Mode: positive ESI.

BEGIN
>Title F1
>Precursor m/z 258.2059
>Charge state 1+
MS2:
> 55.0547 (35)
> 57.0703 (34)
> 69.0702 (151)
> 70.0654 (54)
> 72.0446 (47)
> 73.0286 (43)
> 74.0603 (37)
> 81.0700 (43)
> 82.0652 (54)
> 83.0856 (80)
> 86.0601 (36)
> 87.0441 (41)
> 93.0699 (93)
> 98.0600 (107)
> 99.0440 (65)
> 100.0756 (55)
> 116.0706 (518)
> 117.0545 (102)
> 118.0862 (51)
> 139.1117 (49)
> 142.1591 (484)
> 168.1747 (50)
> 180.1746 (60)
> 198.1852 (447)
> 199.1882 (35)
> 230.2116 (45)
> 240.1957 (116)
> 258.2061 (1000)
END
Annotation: Composition C14H28NO3+; not identified further. RT = 4.6 min.
Assigned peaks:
258.2061: precursor
240.1957: C14H26NO2+ (loss of H2O)
230.2116: C13H28NO2+ (loss of CO)
198.1852: C12H24NO+ (loss of C2H4O2)
180.1746: C12H22N+ (loss of C2H6O3)
168.1747: C11H22N+ (loss of C3H6O3)
142.1591: C9H20N+
139.1117: C9H15O+
118.0862: C5H12NO2+
117.0545: C5H9O3+
116.0706: C5H10NO2+
100.0756: C5H10NO+
99.0440: C5H7O2+
98.0600: C5H8NO+
93.0699: C7H9+
87.0441: C4H7O2+
86.0601: C4H8NO+
83.0856: C6H11+
82.0652: C5H8N+
81.0700: C6H9+
74.0603: C3H8NO+
73.0286: C3H5O2+
72.0446: C3H6NO+
70.0654: C4H8N+
69.0702: C5H9+
57.0703: C4H9+
55.0547: C4H7+

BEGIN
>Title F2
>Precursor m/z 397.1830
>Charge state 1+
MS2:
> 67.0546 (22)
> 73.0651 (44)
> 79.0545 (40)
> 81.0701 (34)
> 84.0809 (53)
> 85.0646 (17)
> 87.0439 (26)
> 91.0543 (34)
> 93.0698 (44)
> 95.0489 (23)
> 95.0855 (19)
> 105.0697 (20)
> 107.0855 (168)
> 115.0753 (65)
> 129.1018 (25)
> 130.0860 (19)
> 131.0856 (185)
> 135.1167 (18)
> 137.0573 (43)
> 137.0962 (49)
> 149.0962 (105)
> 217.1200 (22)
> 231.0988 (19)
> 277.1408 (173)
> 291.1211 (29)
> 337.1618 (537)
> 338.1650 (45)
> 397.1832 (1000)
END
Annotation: C18H30NaO8+; most likely C18H30O8 as [M+Na]+. No structure assigned. RT = 4.2 min.
Assigned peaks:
397.1832: precursor
337.1618: C16H26NaO6+ (loss of C2H4O2)
291.1211: C14H20NaO5+
277.1408: C14H22NaO4+
217.1200: C12H18NaO2+
149.0962: C10H13O+
137.0962: C9H13O+
137.0573: C6H10NaO2+
131.0856: C10H11+
115.0753: C6H11O2+
107.0855: C8H11+
95.0489: C6H7O+
93.0698: C7H9+
91.0543: C7H7+
87.0439: C4H7O2+
81.0701: C6H9+
79.0545: C6H7+
73.0651: C4H9O+
67.0546: C5H7+

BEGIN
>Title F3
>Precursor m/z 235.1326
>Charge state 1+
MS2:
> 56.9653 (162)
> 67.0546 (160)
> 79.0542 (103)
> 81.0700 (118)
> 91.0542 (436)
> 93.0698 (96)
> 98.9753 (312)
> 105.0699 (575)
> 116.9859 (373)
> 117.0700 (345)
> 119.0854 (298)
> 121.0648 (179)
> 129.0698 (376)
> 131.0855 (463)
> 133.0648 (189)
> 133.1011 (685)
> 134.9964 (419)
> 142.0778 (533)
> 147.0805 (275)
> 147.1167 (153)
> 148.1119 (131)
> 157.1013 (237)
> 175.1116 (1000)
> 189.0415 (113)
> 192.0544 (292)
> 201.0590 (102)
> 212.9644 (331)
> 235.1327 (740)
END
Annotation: Composition C14H19O3+; not identified further. RT = 4.4 min.
Assigned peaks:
235.1327: precursor
175.1116: C12H15O+ (loss of C2H4O2)
157.1013: C12H13+ (loss of C2H6O3)
147.1167: C11H15+ (loss of C3H4O3)
147.0805: C10H11O+ (loss of C4H8O2)
142.0778: C11H10+•
133.0648: C9H9O+
131.0855: C10H11+
129.0698: C10H9+
121.0648: C8H9O+
119.0854: C9H11+
117.0700: C9H9+
105.0699: C8H9+
93.0698: C7H9+
91.0542: C7H7+
81.0700: C6H9+
79.0542: C6H7+
67.0546: C5H7+

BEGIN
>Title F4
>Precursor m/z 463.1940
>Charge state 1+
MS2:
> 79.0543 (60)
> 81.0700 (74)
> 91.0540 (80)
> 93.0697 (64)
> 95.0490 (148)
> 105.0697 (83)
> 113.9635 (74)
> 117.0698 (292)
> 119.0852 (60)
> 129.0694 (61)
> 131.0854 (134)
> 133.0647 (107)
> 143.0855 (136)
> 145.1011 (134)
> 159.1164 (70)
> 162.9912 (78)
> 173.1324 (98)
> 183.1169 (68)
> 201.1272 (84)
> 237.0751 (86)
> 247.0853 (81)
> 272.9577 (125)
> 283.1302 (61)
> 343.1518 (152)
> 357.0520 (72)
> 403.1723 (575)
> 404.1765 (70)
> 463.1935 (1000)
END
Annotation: C22H32NaO9+; most likely C22H32O9 as [M+Na]+. No structure assigned. RT = 4.8 min.
Assigned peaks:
463.1935: precursor
403.1723: C20H28NaO7+ (loss of C2H4O2)
343.1518: C18H24NaO5+
283.1302: C16H20NaO3+
237.0751: C12H13O5+
201.1272: C14H17O+
183.1169: C14H15+
173.1324: C13H17+
159.1164: C12H15+
145.1011: C11H13+
143.0855: C11H11+
133.0647: C9H9O+
131.0854: C10H11+
129.0694: C10H9+
119.0852: C9H11+
117.0698: C9H9+
105.0697: C8H9+
95.0490: C6H7O+
93.0697: C7H9+
91.0540: C7H7+
81.0700: C6H9+
79.0543: C6H7+

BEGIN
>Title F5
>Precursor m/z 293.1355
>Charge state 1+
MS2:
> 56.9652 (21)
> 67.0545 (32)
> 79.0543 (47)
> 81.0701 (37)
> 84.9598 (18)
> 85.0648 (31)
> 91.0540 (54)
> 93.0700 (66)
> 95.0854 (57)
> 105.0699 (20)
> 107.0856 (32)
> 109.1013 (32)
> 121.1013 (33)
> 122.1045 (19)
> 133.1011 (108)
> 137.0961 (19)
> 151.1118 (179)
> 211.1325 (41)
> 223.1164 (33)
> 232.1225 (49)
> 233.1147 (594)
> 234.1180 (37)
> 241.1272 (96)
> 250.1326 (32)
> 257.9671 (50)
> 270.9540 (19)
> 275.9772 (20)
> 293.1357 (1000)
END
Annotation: C14H22NaO5+; most likely C14H22O5 as [M+Na]+. No structure assigned. RT = 4.2 min.
Assigned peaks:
293.1357: precursor
233.1147: C12H18NaO3+ (loss of C2H4O2)
211.1325: C12H19O3+ (loss of C2H3NaO2)
151.1118: C10H15O+
121.1013: C9H13+
109.1013: C8H13+
107.0856: C8H11+
95.0854: C7H11+
93.0700: C7H9+
91.0540: C7H7+
85.0648: C5H9O+
81.0701: C6H9+
79.0543: C6H7+
67.0545: C5H7+

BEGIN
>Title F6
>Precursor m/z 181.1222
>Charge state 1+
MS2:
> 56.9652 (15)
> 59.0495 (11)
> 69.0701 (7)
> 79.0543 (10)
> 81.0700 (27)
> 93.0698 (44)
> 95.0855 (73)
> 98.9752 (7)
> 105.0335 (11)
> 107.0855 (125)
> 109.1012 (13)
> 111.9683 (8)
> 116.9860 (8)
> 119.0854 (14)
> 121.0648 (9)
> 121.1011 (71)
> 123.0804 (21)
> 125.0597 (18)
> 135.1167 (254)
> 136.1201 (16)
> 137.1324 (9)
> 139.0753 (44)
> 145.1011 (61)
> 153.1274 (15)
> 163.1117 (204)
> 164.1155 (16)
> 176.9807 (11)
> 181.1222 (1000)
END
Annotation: Putatively Dihydroactinidiolide (C11H16O2, [M+H]+): CC1(C)CCCC2(C)OC(=O)C=C12. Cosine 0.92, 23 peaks. RT = 4.2 min.
Assigned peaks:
181.1222: precursor
163.1117: C11H15O+ (loss of H2O)
153.1274: C10H17O+ (loss of CO)
145.1011: C11H13+ (loss of 2 H2O)
139.0753: C8H11O2+ (loss of C3H6)
137.1324: C10H17+ (loss of CO2)
135.1167: C10H15+ (loss of CH2O2)
125.0597: C7H9O2+ (loss of C4H8)
123.0804: C8H11O+ (loss of C3H6O)
121.1011: C9H13+ (loss of C2H4O2)
121.0648: C8H9O+ (loss of C3H8O)
119.0854: C9H11+ (loss of C2H6O2)
109.1012: C8H13+ (loss of C3H4O2)
107.0855: C8H11+ (loss of C3H6O2)
95.0855: C7H11+ (loss of C4H6O2)
93.0698: C7H9+ (loss of C4H8O2)
81.0700: C6H9+
79.0543: C6H7+
69.0701: C5H9+
59.0495: C3H7O+

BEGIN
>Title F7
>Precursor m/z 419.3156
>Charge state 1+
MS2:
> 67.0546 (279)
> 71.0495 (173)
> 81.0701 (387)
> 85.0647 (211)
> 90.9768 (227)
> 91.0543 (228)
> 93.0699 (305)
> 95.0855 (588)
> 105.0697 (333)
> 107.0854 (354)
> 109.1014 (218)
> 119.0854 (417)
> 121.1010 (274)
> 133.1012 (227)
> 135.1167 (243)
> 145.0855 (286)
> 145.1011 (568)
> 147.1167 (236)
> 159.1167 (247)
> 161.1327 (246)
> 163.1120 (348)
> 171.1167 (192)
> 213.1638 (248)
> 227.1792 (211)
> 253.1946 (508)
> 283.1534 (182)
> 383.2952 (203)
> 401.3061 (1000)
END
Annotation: Level 3: related to the [M+H-H2O]+ ion of cholic acid, CC(CCC(=O)O)C1CCC2C3C(O)CC4CC(O)CCC4(C)C3CC(O)C12C, with +C2H4 (+28.0313 Da). That gives C26H43O4+. The scaffold is a hypothesis. RT = 4.4 min.
Assigned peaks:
401.3061: C26H41O3+ (loss of H2O)
383.2952: C26H39O2+ (loss of 2 H2O)
227.1792: C17H23+
213.1638: C16H21+
171.1167: C13H15+
161.1327: C12H17+
159.1167: C12H15+
147.1167: C11H15+
145.1011: C11H13+
135.1167: C10H15+
121.1010: C9H13+
119.0854: C9H11+
109.1014: C8H13+
107.0854: C8H11+
105.0697: C8H9+
95.0855: C7H11+
93.0699: C7H9+
91.0543: C7H7+
81.0701: C6H9+
67.0546: C5H7+

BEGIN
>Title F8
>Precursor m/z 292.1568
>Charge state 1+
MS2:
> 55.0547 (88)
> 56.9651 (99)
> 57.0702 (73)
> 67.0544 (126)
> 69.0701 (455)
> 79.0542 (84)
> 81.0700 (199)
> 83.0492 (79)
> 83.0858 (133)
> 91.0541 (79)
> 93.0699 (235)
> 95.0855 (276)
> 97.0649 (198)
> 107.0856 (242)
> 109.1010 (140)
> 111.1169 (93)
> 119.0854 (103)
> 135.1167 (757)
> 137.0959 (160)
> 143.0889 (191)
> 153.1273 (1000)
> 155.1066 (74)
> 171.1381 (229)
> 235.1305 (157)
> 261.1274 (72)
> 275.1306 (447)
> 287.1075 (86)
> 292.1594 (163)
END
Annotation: Composition C13H26NO4S+; not identified further. Likely class: Carboxylic acids and derivatives. RT = 3.9 min.
Assigned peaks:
292.1594: precursor
275.1306: C13H23O4S+ (loss of NH3)
171.1381: C10H19O2+
155.1066: C9H15O2+
153.1273: C10H17O+
143.0889: C8H15S+
137.0959: C9H13O+
135.1167: C10H15+
119.0854: C9H11+
111.1169: C8H15+
109.1010: C8H13+
107.0856: C8H11+
97.0649: C6H9O+
95.0855: C7H11+
93.0699: C7H9+
91.0541: C7H7+
83.0858: C6H11+
83.0492: C5H7O+
81.0700: C6H9+
79.0542: C6H7+
69.0701: C5H9+
67.0544: C5H7+
57.0702: C4H9+
55.0547: C4H7+

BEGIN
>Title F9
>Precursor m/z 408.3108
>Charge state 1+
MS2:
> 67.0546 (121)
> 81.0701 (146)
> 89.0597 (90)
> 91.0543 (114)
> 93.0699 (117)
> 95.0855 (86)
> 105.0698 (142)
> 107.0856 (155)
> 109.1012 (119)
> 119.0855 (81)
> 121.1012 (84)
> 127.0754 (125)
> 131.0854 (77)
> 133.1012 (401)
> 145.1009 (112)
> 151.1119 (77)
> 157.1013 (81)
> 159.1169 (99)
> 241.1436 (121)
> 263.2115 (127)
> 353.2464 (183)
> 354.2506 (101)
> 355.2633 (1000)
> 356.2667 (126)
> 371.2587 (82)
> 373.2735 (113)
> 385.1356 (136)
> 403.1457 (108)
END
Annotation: C24H42NO4+; most likely C24H38O4 as [M+NH4]+. No structure assigned. RT = 4.3 min.
Assigned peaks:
373.2735: C24H37O3+ (loss of H2O + NH3)
355.2633: C24H35O2+ (loss of 2 H2O + NH3)
241.1436: C13H21O4+
159.1169: C12H15+
157.1013: C12H13+
151.1119: C10H15O+
145.1009: C11H13+
131.0854: C10H11+
127.0754: C7H11O2+
121.1012: C9H13+
119.0855: C9H11+
109.1012: C8H13+
107.0856: C8H11+
105.0698: C8H9+
95.0855: C7H11+
93.0699: C7H9+
91.0543: C7H7+
81.0701: C6H9+
67.0546: C5H7+
Candidates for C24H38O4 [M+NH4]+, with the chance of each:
Apocholic acid, CC(CCC(=O)O)C1CCC2=C3CCC4CC(O)CCC4(C)C3CC(O)C21C 44%
CC(CCC(=O)O)C1CCC2C3C(O)CC4=CCCCC4(C)C3CC(O)C12C 6%
other 50%

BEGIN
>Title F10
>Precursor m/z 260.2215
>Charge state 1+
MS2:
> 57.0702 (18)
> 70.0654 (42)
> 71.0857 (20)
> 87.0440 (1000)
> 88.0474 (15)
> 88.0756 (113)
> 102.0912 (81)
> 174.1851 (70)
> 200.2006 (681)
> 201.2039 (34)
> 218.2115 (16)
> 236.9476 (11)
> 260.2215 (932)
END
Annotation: C14H30NO3+; most likely C14H29NO3 as [M+H]+. No structure assigned. RT = 4.0 min.
Assigned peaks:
260.2215: precursor
200.2006: C12H26NO+ (loss of C2H4O2)
174.1851: C10H24NO+ (loss of C4H6O2)
102.0912: C5H12NO+
88.0756: C4H10NO+
87.0440: C4H7O2+
70.0654: C4H8N+
Candidates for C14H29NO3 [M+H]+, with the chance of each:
CCCCCCCCN(CCO)CCOC(C)=O (in silico) 15%
other 85%

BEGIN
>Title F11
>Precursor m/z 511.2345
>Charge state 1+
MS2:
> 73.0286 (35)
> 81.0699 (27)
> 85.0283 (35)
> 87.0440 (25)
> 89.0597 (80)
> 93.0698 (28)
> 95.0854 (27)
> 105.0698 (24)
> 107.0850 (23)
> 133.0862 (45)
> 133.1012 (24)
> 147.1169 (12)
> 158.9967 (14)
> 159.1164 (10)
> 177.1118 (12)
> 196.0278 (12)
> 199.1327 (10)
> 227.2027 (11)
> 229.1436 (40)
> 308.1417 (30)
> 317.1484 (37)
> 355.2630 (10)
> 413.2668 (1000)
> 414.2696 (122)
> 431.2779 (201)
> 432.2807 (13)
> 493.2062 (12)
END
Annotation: C24H40NaO8S+; most likely C24H40O8S as [M+Na]+. No structure assigned. RT = 4.2 min.
Assigned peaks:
431.2779: C24H40NaO5+ (loss of SO3)
413.2668: C24H38NaO4+ (loss of H2O4S)
229.1436: C12H21O4+
89.0597: C4H9O2+

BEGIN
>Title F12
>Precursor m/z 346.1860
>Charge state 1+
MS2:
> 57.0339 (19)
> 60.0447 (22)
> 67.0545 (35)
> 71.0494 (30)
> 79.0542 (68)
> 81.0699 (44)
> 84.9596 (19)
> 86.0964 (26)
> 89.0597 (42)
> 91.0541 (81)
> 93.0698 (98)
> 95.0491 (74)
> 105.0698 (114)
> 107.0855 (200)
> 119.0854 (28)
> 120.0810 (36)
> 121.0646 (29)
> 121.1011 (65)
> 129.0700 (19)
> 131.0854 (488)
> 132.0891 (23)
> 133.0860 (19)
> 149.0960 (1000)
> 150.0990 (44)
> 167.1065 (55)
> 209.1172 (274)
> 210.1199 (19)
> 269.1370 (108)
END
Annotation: C16H28NO7+; most likely C16H24O7 as [M+NH4]+. No structure assigned. Likely class: Carboxylic acids and derivatives. RT = 4.0 min.
Assigned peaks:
209.1172: C12H17O3+
167.1065: C10H15O2+
149.0960: C10H13O+
131.0854: C10H11+
121.1011: C9H13+
107.0855: C8H11+
105.0698: C8H9+
95.0491: C6H7O+
93.0698: C7H9+
91.0541: C7H7+
89.0597: C4H9O2+
81.0699: C6H9+
79.0542: C6H7+

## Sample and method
Source: Homo sapiens
Mass spectrometer: Q Exactive
Study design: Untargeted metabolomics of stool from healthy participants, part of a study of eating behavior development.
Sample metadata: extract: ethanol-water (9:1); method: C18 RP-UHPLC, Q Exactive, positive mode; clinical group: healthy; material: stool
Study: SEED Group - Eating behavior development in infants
